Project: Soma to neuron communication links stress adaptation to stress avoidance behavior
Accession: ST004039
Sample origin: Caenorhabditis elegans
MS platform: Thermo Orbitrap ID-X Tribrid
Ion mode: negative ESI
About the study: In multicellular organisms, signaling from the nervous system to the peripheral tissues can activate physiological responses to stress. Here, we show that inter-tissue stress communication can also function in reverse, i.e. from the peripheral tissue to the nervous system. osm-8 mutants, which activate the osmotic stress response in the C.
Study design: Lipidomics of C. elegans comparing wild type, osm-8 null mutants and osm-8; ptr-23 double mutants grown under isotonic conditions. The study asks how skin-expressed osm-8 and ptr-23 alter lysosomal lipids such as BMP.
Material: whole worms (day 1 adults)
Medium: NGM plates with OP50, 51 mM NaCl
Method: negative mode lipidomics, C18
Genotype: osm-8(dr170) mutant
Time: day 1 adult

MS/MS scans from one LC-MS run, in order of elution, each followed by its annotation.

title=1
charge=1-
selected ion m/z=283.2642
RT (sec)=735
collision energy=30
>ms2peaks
• m/z 57.035 I 1 [C3H5O-]
• m/z 59.014 I 1 [C2H3O2-]
• m/z 83.050 I 1 [C5H7O-]
• m/z 99.045 I 1 [C5H7O2- loss of C13H28]
• m/z 201.025 I 1
• m/z 239.165 I 1
• m/z 283.264 I 100 [C18H35O2- precursor]
$$$$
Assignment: Composition C18H35O2-; not identified further. Class: Fatty Acyls. May be an in-source fragment.

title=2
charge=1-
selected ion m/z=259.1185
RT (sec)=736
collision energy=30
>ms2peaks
• m/z 59.014 I 61 [C2H3O2-]
• m/z 87.009 I 100 [C3H3O3- loss of C9H16O3]
• m/z 99.045 I 14 [C5H7O2- loss of C7H12O4]
• m/z 127.077 I 14 [C7H11O2- loss of C5H8O4]
• m/z 131.177 I 13
• m/z 187.898 I 14
• m/z 236.282 I 16
• m/z 259.119 I 87 [C12H19O6- precursor]
$$$$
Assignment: Composition C12H19O6-; not identified further.

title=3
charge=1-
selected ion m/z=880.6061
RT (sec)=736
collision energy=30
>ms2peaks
• m/z 267.234 I 7
• m/z 295.264 I 44 [C19H35O2-]
• m/z 303.233 I 100 [C20H31O2-]
• m/z 398.052 I 5
• m/z 520.340 I 8 [C26H51NO7P-]
• m/z 744.047 I 6
• m/z 806.580 I 24
$$$$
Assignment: Ion formula probably C49H87NO10P-.

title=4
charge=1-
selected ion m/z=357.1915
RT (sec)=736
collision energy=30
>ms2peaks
• m/z 59.014 I 100 [C2H3O2-]
• m/z 87.009 I 59 [C3H3O3-]
• m/z 113.061 I 26 [C6H9O2-]
• m/z 143.072 I 29 [C7H11O3-]
$$$$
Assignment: Composition C18H29O7-; not identified further.

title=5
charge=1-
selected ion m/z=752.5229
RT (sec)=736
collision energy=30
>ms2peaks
• m/z 140.013 I 5
• m/z 157.163 I 3
• m/z 269.249 I 41 [C17H33O2-]
• m/z 277.218 I 4
• m/z 295.265 I 3
• m/z 303.233 I 100 [C20H31O2-]
• m/z 303.275 I 6
• m/z 304.237 I 5
• m/z 328.948 I 3
• m/z 466.298 I 5
• m/z 752.527 I 12 [C42H75NO8P- precursor]
$$$$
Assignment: phosphatidylethanolamine; PE 17:0_20:4; C42H76NO8P; [M-H]-.

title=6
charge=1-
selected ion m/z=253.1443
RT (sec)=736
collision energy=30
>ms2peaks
• m/z 165.092 I 23 [C10H13O2- loss of C4H8O2]
• m/z 209.154 I 100 [C13H21O2- loss of CO2]
• m/z 251.154 I 19
$$$$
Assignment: C14H21O4-; most likely C14H22O4 as [M-H]-. No structure assigned.

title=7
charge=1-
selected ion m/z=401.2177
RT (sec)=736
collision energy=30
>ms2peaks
• m/z 59.014 I 100 [C2H3O2-]
• m/z 72.946 I 20
• m/z 73.030 I 20 [C3H5O2-]
• m/z 113.061 I 22 [C6H9O2-]
• m/z 125.028 I 18
• m/z 166.845 I 18
• m/z 302.765 I 21
• m/z 398.002 I 17
$$$$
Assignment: Composition C20H33O8-; not identified further.

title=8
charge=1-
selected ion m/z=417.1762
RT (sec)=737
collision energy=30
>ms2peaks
• m/z 57.035 I 18 [C3H5O-]
• m/z 59.014 I 100 [C2H3O2-]
• m/z 74.974 I 12
• m/z 87.009 I 14 [C3H3O3-]
• m/z 406.437 I 15
$$$$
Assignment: Composition C19H29O10-; not identified further.

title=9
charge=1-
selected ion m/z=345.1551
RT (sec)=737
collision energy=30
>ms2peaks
• m/z 52.061 I 17
• m/z 59.014 I 100 [C2H3O2-]
• m/z 87.009 I 24 [C3H3O3-]
• m/z 113.061 I 22 [C6H9O2-]
• m/z 267.125 I 19 [C14H19O5- loss of C2H6O3]
• m/z 345.152 I 34 [C16H25O8- precursor]
$$$$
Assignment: Composition C16H25O8-; not identified further.

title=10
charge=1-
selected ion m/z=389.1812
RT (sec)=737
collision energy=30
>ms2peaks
• m/z 57.035 I 6 [C3H5O-]
• m/z 59.014 I 100 [C2H3O2-]
• m/z 87.009 I 7 [C3H3O3-]
• m/z 113.061 I 7 [C6H9O2-]
• m/z 354.413 I 6
$$$$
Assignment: Composition C18H29O9-; not identified further.

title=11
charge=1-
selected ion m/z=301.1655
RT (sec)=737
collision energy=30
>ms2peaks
• m/z 59.014 I 100 [C2H3O2-]
• m/z 87.009 I 29 [C3H3O3-]
• m/z 99.045 I 18 [C5H7O2-]
• m/z 199.138 I 19
$$$$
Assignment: Composition C15H25O6-; not identified further.

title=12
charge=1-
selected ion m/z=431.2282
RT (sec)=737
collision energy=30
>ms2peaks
• m/z 57.035 I 46 [C3H5O-]
• m/z 59.004 I 22
• m/z 59.014 I 100 [C2H3O2-]
• m/z 60.076 I 23
• m/z 87.009 I 54 [C3H3O3-]
• m/z 95.050 I 25 [C6H7O-]
• m/z 97.066 I 28 [C6H9O-]
• m/z 113.061 I 23 [C6H9O2-]
• m/z 114.044 I 24
• m/z 176.185 I 23
• m/z 291.877 I 26
• m/z 332.306 I 21
$$$$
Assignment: Composition C21H35O9-; not identified further.

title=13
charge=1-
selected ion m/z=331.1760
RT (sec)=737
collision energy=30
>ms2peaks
• m/z 59.014 I 100 [C2H3O2-]
• m/z 69.042 I 6
• m/z 87.009 I 11 [C3H3O3-]
• m/z 271.119 I 19 [C13H19O6- loss of C3H8O]
• m/z 331.177 I 15 [C16H27O7- precursor]
$$$$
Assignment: Composition C16H27O7-; not identified further.

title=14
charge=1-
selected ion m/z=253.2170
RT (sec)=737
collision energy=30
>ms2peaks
• m/z 115.089 I 10
• m/z 116.876 I 10
• m/z 171.103 I 10
• m/z 209.155 I 65 [C13H21O2- loss of C3H8]
• m/z 240.037 I 10
• m/z 253.217 I 100 [C16H29O2- precursor]
$$$$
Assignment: Composition C16H29O2-; not identified further. May be an in-source fragment.

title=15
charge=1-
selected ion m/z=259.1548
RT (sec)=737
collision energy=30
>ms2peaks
• m/z 57.035 I 26 [C3H5O-]
• m/z 59.014 I 72 [C2H3O2-]
• m/z 73.030 I 11 [C3H5O2- loss of C10H18O3]
• m/z 87.009 I 100 [C3H3O3- loss of C10H20O2]
• m/z 88.947 I 12
• m/z 99.046 I 16 [C5H7O2- loss of C8H16O3]
• m/z 111.082 I 11 [C7H11O- loss of C6H12O4]
• m/z 124.926 I 11
• m/z 143.072 I 16 [C7H11O3- loss of C6H12O2]
• m/z 259.156 I 40 [C13H23O5- precursor]
$$$$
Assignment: Composition C13H23O5-; not identified further.

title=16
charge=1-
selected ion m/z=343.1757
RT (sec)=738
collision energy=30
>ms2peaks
• m/z 57.035 I 32 [C3H5O-]
• m/z 59.014 I 100 [C2H3O2-]
• m/z 62.057 I 24
• m/z 66.895 I 23
• m/z 87.009 I 36 [C3H3O3-]
• m/z 97.066 I 25 [C6H9O-]
$$$$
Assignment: Composition C17H27O7-; not identified further.

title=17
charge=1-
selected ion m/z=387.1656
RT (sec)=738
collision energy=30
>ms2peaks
• m/z 59.014 I 100 [C2H3O2-]
• m/z 87.009 I 24 [C3H3O3-]
• m/z 94.943 I 16
• m/z 99.045 I 33 [C5H7O2-]
• m/z 141.016 I 19
$$$$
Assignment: Composition C18H27O9-; not identified further.

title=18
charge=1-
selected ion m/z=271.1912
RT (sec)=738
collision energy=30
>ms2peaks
• m/z 87.009 I 40 [C3H3O3- loss of C12H24O]
• m/z 99.005 I 23
• m/z 183.104 I 25 [C10H15O3- loss of C5H12O]
• m/z 205.758 I 22
• m/z 271.192 I 100 [C15H27O4- precursor]
$$$$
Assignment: Composition C15H27O4-; not identified further.

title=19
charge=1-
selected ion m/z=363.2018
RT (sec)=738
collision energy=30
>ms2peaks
• m/z 57.035 I 34 [C3H5O-]
• m/z 59.014 I 100 [C2H3O2-]
• m/z 73.030 I 32 [C3H5O2-]
• m/z 99.045 I 29 [C5H7O2-]
• m/z 113.061 I 28 [C6H9O2-]
$$$$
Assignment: Composition C17H31O8-; not identified further.

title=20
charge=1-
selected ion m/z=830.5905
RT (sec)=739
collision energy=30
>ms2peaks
• m/z 168.043 I 4
• m/z 224.069 I 2
• m/z 267.233 I 67 [C17H31O2-]
• m/z 268.236 I 4
• m/z 279.233 I 1
• m/z 281.249 I 100 [C18H33O2-]
• m/z 282.252 I 6
• m/z 474.299 I 1
• m/z 492.310 I 5 [C24H47NO7P-]
• m/z 506.325 I 2
• m/z 756.555 I 30 [C42H79NO8P- loss of C3H6O2]
• m/z 757.558 I 5
$$$$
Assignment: Head-group and chain ions give phosphatidylcholine: PC 17:1_18:1, C43H82NO8P, [M+CH3COO]-. Chain lengths come from the fragments; sn-positions and double-bond positions are open.
